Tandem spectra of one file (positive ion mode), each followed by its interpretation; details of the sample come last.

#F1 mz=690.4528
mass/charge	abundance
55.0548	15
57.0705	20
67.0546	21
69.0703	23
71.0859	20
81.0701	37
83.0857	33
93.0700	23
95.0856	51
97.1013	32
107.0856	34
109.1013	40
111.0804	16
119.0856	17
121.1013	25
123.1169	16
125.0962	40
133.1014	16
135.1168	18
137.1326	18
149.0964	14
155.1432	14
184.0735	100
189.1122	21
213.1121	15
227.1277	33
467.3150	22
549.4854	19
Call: Formula only (level 4): ion C39H65NO7P+; adduct uncertain. Retention time: 317 s.
Annotated peaks: m/z 55.0548 C4H7+; m/z 57.0705 C4H9+; m/z 67.0546 C5H7+; m/z 69.0703 C5H9+; m/z 71.0859 C5H11+; m/z 81.0701 C6H9+; m/z 83.0857 C6H11+; m/z 93.0700 C7H9+; m/z 95.0856 C7H11+; m/z 97.1013 C7H13+; m/z 107.0856 C8H11+; m/z 109.1013 C8H13+; m/z 111.0804 C7H11O+; m/z 119.0856 C9H11+; m/z 123.1169 C9H15+; m/z 135.1168 C10H15+; m/z 137.1326 C10H17+; m/z 155.1432 C10H19O+; m/z 184.0735 C5H15NO4P+; m/z 189.1122 C9H17O4+; m/z 213.1121 C11H17O4+; m/z 227.1277 C12H19O4+

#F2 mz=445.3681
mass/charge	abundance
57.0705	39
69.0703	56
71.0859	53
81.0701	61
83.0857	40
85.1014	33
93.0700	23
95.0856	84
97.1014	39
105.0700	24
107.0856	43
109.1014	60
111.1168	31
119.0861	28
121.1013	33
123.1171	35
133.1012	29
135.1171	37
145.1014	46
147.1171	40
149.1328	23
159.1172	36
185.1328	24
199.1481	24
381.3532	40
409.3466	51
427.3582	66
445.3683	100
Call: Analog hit: cholestan-6-oxo-3,5-diol (LMST01010126) | CC(C)CCCC(C)C1CCC2C3CC(=O)C4(O)CC(O)CCC4(C)C3CCC12C | [M+H]+ | delta +26.0157 | +C2H2. 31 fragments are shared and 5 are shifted. Formula C29H48O3, [M+H]+. Suggests C2H2 more (two carbons and a double bond). The scaffold is a hypothesis. Retention time: 362 s.
Annotated peaks: m/z 57.0705 C4H9+; m/z 69.0703 C5H9+; m/z 71.0859 C5H11+; m/z 81.0701 C6H9+; m/z 83.0857 C6H11+; m/z 85.1014 C6H13+; m/z 93.0700 C7H9+; m/z 95.0856 C7H11+; m/z 97.1014 C7H13+; m/z 105.0700 C8H9+; m/z 107.0856 C8H11+; m/z 109.1014 C8H13+; m/z 111.1168 C8H15+; m/z 119.0861 C9H11+; m/z 123.1171 C9H15+; m/z 135.1171 C10H15+; m/z 145.1014 C11H13+; m/z 147.1171 C11H15+; m/z 149.1328 C11H17+; m/z 159.1172 C12H15+; m/z 185.1328 C14H17+; m/z 199.1481 C15H19+; m/z 381.3532 C28H45+; m/z 409.3466 C29H45O+; m/z 427.3582 C29H47O2+; m/z 445.3683 C29H49O3+ (precursor)

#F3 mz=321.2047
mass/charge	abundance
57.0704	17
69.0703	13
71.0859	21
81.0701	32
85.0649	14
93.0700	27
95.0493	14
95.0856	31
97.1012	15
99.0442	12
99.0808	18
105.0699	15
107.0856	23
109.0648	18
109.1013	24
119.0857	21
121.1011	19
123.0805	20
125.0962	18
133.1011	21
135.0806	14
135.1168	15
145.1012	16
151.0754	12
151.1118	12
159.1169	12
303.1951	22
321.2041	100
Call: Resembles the [M+H-H2O]+ spectrum of FA 18:3;O2 (m/z 293.2111); the precursor differs by +CO. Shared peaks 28, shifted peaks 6. Ion formula C19H29O4+. The formula is firmer than the structure. Retention time: 272 s.
Annotated peaks: m/z 69.0703 C5H9+; m/z 81.0701 C6H9+; m/z 85.0649 C5H9O+; m/z 93.0700 C7H9+; m/z 95.0493 C6H7O+; m/z 95.0856 C7H11+; m/z 97.1012 C7H13+; m/z 99.0442 C5H7O2+; m/z 105.0699 C8H9+; m/z 107.0856 C8H11+; m/z 109.0648 C7H9O+; m/z 109.1013 C8H13+; m/z 119.0857 C9H11+; m/z 135.1168 C10H15+; m/z 145.1012 C11H13+; m/z 151.0754 C9H11O2+; m/z 151.1118 C10H15O+; m/z 159.1169 C12H15+; m/z 303.1951 C19H27O3+; m/z 321.2041 C19H29O4+ (precursor)

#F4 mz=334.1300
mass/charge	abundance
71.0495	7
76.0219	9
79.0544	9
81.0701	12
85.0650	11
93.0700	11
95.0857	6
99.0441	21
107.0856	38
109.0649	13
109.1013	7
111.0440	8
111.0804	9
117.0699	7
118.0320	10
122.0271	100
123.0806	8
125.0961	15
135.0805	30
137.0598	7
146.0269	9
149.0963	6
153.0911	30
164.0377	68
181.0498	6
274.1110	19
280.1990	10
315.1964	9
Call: C14H24NO6S+; most likely C14H23NO6S as [M+H]+. No structure assigned. Likely class: Carboxylic acids and derivatives. Confidence 0.93. Retention time: 196 s.
Possible structures for C14H23NO6S [M+H]+ (probability): CC(=O)NC(CSC1CC(=O)OC1CCCCCO)C(=O)O: 0.08; CCCCC(O)C1OC(=O)CC1SCC(NC(C)=O)C(=O)O (in silico): 0.03; other: 0.89
Annotated peaks: m/z 71.0495 C4H7O+; m/z 76.0219 C2H6NS+; m/z 79.0544 C6H7+; m/z 81.0701 C6H9+; m/z 85.0650 C5H9O+; m/z 93.0700 C7H9+; m/z 95.0857 C7H11+; m/z 99.0441 C5H7O2+; m/z 107.0856 C8H11+; m/z 109.0649 C7H9O+; m/z 109.1013 C8H13+; m/z 111.0440 C6H7O2+; m/z 111.0804 C7H11O+; m/z 117.0699 C9H9+; m/z 118.0320 C4H8NOS+; m/z 122.0271 C3H8NO2S+; m/z 137.0598 C8H9O2+; m/z 146.0269 C5H8NO2S+; m/z 153.0911 C9H13O2+; m/z 164.0377 C5H10NO3S+; m/z 181.0498 C9H9O4+; m/z 274.1110 C12H20NO4S+

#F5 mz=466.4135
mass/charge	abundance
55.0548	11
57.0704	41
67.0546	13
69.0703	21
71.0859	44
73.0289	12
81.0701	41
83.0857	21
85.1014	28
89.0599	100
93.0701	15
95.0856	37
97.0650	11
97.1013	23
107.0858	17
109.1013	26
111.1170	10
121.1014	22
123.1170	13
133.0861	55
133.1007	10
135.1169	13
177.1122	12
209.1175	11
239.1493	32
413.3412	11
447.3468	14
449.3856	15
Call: C25H56NO6+; most likely C25H52O6 as [M+NH4]+. No structure assigned. Confidence 0.92. Retention time: 351 s.
Possible structures for C25H52O6 [M+NH4]+ (probability): CCCCCCCCCCCCCCCOCCOCCOCCOCCOCCO: 0.29; CC(C)CCCC(C)CCCC(C)CCOCCOCCOCCOCCOCCO: 0.03; other: 0.68
Annotated peaks: m/z 55.0548 C4H7+; m/z 57.0704 C4H9+; m/z 67.0546 C5H7+; m/z 69.0703 C5H9+; m/z 71.0859 C5H11+; m/z 73.0289 C3H5O2+; m/z 81.0701 C6H9+; m/z 83.0857 C6H11+; m/z 85.1014 C6H13+; m/z 93.0701 C7H9+; m/z 95.0856 C7H11+; m/z 97.0650 C6H9O+; m/z 97.1013 C7H13+; m/z 107.0858 C8H11+; m/z 109.1013 C8H13+; m/z 111.1170 C8H15+; m/z 123.1170 C9H15+; m/z 135.1169 C10H15+; m/z 239.1493 C10H23O6+; m/z 449.3856 C25H53O6+

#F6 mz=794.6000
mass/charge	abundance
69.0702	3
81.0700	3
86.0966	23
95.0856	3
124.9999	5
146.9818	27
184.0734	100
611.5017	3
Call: C46H85NO7P+; most likely C46H84NO7P as [M+H]+. No structure assigned. Confidence 0.93. Retention time: 461 s.
Annotated peaks: m/z 86.0966 C5H12N+; m/z 124.9999 C2H6O4P+; m/z 184.0734 C5H15NO4P+

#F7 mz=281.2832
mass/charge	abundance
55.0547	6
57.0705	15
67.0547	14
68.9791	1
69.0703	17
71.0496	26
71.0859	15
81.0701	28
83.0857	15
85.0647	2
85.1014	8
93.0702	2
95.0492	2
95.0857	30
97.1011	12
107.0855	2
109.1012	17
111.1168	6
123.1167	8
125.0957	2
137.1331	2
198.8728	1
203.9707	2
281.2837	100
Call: Level 3: related to FOH 18:2, with +CH2 (+14.0157 Da). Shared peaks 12, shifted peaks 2. So [M+H]+ of C19H36O. Most simply one more CH2 (methylated form or homolog), position undetermined. The scaffold is a hypothesis. Retention time: 350 s.
Annotated peaks: m/z 55.0547 C4H7+; m/z 57.0705 C4H9+; m/z 67.0547 C5H7+; m/z 69.0703 C5H9+; m/z 71.0496 C4H7O+; m/z 71.0859 C5H11+; m/z 81.0701 C6H9+; m/z 83.0857 C6H11+; m/z 85.0647 C5H9O+; m/z 85.1014 C6H13+; m/z 95.0857 C7H11+; m/z 97.1011 C7H13+; m/z 109.1012 C8H13+; m/z 111.1168 C8H15+; m/z 123.1167 C9H15+; m/z 137.1331 C10H17+; m/z 281.2837 C19H37O+ (precursor)

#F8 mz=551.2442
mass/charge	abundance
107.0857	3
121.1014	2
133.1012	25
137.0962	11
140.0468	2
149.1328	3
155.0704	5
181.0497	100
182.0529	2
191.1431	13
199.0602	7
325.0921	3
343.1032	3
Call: C28H39O11+; most likely C28H38O11 as [M+H]+. No structure assigned. Confidence 0.97. Retention time: 192 s.
Possible structures for C28H38O11 [M+H]+ (probability): COc1cc(C(=O)OCC2OC(OC(C)C=CC3C(C)=CC(=O)CC3(C)C)C(O)C(O)C2O)cc(OC)c1O (in silico): 0.22; other: 0.78
Annotated peaks: m/z 137.0962 C9H13O+; m/z 155.0704 C8H11O3+; m/z 181.0497 C9H9O4+; m/z 191.1431 C13H19O+; m/z 199.0602 C9H11O5+

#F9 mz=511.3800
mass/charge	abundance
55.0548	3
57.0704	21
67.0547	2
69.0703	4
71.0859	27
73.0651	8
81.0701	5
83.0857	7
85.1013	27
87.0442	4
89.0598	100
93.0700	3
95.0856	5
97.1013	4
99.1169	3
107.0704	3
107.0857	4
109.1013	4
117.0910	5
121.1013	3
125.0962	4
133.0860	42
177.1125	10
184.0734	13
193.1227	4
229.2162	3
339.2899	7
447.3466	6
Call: C26H55O9+; most likely C26H54O9 as [M+H]+. No structure assigned. Likely class: Organooxygen compounds. Confidence 0.93. Retention time: 312 s.
Possible structures for C26H54O9 [M+H]+ (probability): CCCCCCCCCCOCCOCCOCCOCCOCCOCCOCCOCCO: 0.43; other: 0.57
Annotated peaks: m/z 57.0704 C4H9+; m/z 69.0703 C5H9+; m/z 71.0859 C5H11+; m/z 73.0651 C4H9O+; m/z 81.0701 C6H9+; m/z 83.0857 C6H11+; m/z 85.1013 C6H13+; m/z 87.0442 C4H7O2+; m/z 89.0598 C4H9O2+; m/z 95.0856 C7H11+; m/z 97.1013 C7H13+; m/z 109.1013 C8H13+; m/z 117.0910 C6H13O2+; m/z 177.1125 C8H17O4+; m/z 184.0734 C9H12O4+•

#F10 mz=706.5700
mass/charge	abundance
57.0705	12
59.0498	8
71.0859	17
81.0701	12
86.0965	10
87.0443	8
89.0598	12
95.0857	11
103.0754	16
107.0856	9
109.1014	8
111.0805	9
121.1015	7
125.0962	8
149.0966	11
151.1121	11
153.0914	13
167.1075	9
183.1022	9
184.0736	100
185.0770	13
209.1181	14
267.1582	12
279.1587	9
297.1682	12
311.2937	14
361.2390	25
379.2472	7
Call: Level 3: PC O-31:0 | C39H80NO7P | [M+H]+. Only the total of carbons and double bonds is known. Retention time: 415 s.
Annotated peaks: m/z 57.0705 C4H9+; m/z 59.0498 C3H7O+; m/z 71.0859 C5H11+; m/z 81.0701 C6H9+; m/z 86.0965 C5H12N+; m/z 87.0443 C4H7O2+; m/z 95.0857 C7H11+; m/z 103.0754 C5H11O2+; m/z 107.0856 C8H11+; m/z 109.1014 C8H13+; m/z 111.0805 C7H11O+; m/z 151.1121 C10H15O+; m/z 153.0914 C9H13O2+; m/z 167.1075 C10H15O2+; m/z 183.1022 C10H15O3+; m/z 184.0736 C5H15NO4P+; m/z 209.1181 C12H17O3+; m/z 267.1582 C15H23O4+; m/z 279.1587 C16H23O4+; m/z 311.2937 C20H39O2+; m/z 361.2390 C22H33O4+

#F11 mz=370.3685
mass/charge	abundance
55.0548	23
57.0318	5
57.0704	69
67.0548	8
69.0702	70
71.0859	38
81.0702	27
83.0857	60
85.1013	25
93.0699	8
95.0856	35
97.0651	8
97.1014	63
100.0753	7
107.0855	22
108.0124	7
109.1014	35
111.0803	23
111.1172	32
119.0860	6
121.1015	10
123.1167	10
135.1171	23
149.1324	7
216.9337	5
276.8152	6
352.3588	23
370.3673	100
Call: The ion is C23H48NO2+. Likely class: Fatty Acyls. Confidence 0.96. Retention time: 387 s.
Annotated peaks: m/z 55.0548 C4H7+; m/z 57.0704 C4H9+; m/z 67.0548 C5H7+; m/z 69.0702 C5H9+; m/z 71.0859 C5H11+; m/z 81.0702 C6H9+; m/z 83.0857 C6H11+; m/z 85.1013 C6H13+; m/z 93.0699 C7H9+; m/z 95.0856 C7H11+; m/z 97.0651 C6H9O+; m/z 97.1014 C7H13+; m/z 100.0753 C5H10NO+; m/z 107.0855 C8H11+; m/z 109.1014 C8H13+; m/z 111.0803 C7H11O+; m/z 111.1172 C8H15+; m/z 119.0860 C9H11+; m/z 123.1167 C9H15+; m/z 135.1171 C10H15+; m/z 149.1324 C11H17+; m/z 352.3588 C23H46NO+; m/z 370.3673 C23H48NO2+ (precursor)

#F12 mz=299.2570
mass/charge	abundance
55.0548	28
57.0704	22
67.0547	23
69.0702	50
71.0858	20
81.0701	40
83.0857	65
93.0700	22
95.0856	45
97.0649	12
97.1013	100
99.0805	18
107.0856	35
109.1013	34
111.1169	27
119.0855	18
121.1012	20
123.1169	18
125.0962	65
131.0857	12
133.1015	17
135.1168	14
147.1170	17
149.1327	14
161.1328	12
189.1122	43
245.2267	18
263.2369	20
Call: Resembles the [M+H]+ spectrum of FA 18:2;O (m/z 297.2424); the precursor differs by +H2. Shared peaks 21, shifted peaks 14. Formula C18H34O3, [M+H]+. Most simply two more hydrogens (a reduced form), position undetermined. The scaffold is a hypothesis. Retention time: 280 s.
Annotated peaks: m/z 55.0548 C4H7+; m/z 57.0704 C4H9+; m/z 67.0547 C5H7+; m/z 69.0702 C5H9+; m/z 71.0858 C5H11+; m/z 81.0701 C6H9+; m/z 83.0857 C6H11+; m/z 93.0700 C7H9+; m/z 95.0856 C7H11+; m/z 97.0649 C6H9O+; m/z 97.1013 C7H13+; m/z 99.0805 C6H11O+; m/z 107.0856 C8H11+; m/z 109.1013 C8H13+; m/z 111.1169 C8H15+; m/z 119.0855 C9H11+; m/z 123.1169 C9H15+; m/z 131.0857 C10H11+; m/z 135.1168 C10H15+; m/z 147.1170 C11H15+; m/z 149.1327 C11H17+; m/z 161.1328 C12H17+; m/z 245.2267 C18H29+; m/z 263.2369 C18H31O+

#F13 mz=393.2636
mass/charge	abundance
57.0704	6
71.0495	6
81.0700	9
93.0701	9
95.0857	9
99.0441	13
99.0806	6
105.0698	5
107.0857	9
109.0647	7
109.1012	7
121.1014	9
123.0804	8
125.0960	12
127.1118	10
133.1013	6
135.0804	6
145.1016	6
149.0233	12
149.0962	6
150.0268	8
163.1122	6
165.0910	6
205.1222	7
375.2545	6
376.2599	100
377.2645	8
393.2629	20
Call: Best ion formula, uncertain: C23H37O5+. Confidence 0.76. Retention time: 281 s.
Annotated peaks: m/z 57.0704 C4H9+; m/z 71.0495 C4H7O+; m/z 81.0700 C6H9+; m/z 93.0701 C7H9+; m/z 95.0857 C7H11+; m/z 99.0441 C5H7O2+; m/z 99.0806 C6H11O+; m/z 105.0698 C8H9+; m/z 107.0857 C8H11+; m/z 109.0647 C7H9O+; m/z 109.1012 C8H13+; m/z 127.1118 C8H15O+; m/z 145.1016 C11H13+; m/z 149.0233 C8H5O3+; m/z 163.1122 C11H15O+; m/z 165.0910 C10H13O2+; m/z 205.1222 C13H17O2+; m/z 375.2545 C23H35O4+; m/z 376.2599 C23H36O4+•; m/z 393.2629 C23H37O5+ (precursor)

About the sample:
Organism: Homo sapiens
Acquired on: Q Exactive
Preparation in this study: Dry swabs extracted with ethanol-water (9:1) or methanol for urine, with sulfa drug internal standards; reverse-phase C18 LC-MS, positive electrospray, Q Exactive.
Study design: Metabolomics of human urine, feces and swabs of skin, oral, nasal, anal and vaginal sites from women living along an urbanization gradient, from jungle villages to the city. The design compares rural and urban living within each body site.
Extract: ethanol-water (9:1)
Material: oral cavity
Clinical group: healthy
Method: C18 positive ESI, Q Exactive
Data set: Amerindians UrbanizationGradient
